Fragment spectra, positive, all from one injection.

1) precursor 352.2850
**INTENSE, 30-100%** 81.0702 [C6H9+]; 95.0857 [C7H11+]; 310.2747 [C19H36NO2+ loss of C2H2O]; 352.2855 [C21H38NO3+ (precursor)]
**MODERATE, 5-30%** 60.0449 [C2H6NO+]; 67.0546 [C5H7+]; 69.0700 [C5H9+]; 93.0703 [C7H9+]; 100.1124 [C6H14N+]; 107.0857 [C8H11+]; 109.1013 [C8H13+]; 121.1010 [C9H13+]; 123.1170 [C9H15+]; 135.1172 [C10H15+]; 154.1232 [C9H16NO+ loss of C12H22O2]; 261.2222 [C18H29O+ loss of C3H9NO2]
**FAINT, 0-5%** 55.0549 [C4H7+]; 85.0655 [C5H9O+]; 105.0698 [C8H9+]; 114.1271 [C7H16N+]; 125.0955 [C8H13O+]; 131.0853 [C10H11+]; 133.1022 [C10H13+]; 137.1329 [C10H17+]; 161.1329 [C12H17+ loss of C9H21NO3]; 177.1279 [C12H17O+ loss of C9H21NO2]; 278.2480 [C18H32NO+ loss of C3H6O2]; 334.1599
-> Ion formula C21H38NO3+; adduct and structure open. Class: Fatty Acyls. Estimated probability 0.99. Retention 473 s.

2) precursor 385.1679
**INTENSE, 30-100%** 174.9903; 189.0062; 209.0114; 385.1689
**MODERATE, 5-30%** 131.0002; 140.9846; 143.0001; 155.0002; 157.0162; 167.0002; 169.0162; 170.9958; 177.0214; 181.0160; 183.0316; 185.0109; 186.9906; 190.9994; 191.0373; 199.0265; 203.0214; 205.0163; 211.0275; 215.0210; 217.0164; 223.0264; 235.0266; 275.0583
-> No annotation. Retention 464 s.

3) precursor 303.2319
**INTENSE, 30-100%** 95.0858 [C7H11+]; 303.2319 [C20H31O2+ (precursor)]
**MODERATE, 5-30%** 57.0703 [C4H9+]; 69.0703 [C5H9+]; 105.0704 [C8H9+ loss of C12H22O2]; 109.1015 [C8H13+ loss of C12H18O2]; 197.1981; 205.0916
**FAINT, 0-5%** 50.0355
-> Ion formula C20H31O2+; adduct and structure open. Estimated probability 0.99. Retention 462 s.

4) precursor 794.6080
**INTENSE, 30-100%** 184.0738 [C5H15NO4P+]
**MODERATE, 5-30%** 59.0496 [C3H7O+]; 86.0967 [C5H12N+]
**FAINT, 0-5%** 125.0003 [C2H6O4P+]; 364.1826; 364.8405
-> [M+H]+ of PC O-38:5, C46H84NO7P (rule-based lipid annotation). Sum composition; the individual chains are not resolved. Retention 530 s.

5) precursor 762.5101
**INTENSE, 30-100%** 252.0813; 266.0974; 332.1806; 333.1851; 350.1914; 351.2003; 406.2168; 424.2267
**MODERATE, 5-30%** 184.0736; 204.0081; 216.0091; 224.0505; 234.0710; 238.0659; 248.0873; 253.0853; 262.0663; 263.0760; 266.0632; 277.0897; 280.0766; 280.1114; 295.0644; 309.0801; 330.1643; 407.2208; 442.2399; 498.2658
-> Unknown. Retention 470 s.

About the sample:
Sample origin: Mus musculus
Acquired on: Q Exactive
Material: stomach
Method: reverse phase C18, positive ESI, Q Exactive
Extract: methanol-water (1:1)
Dataset: ABX 3D Mouse Plates 1-16
Accession: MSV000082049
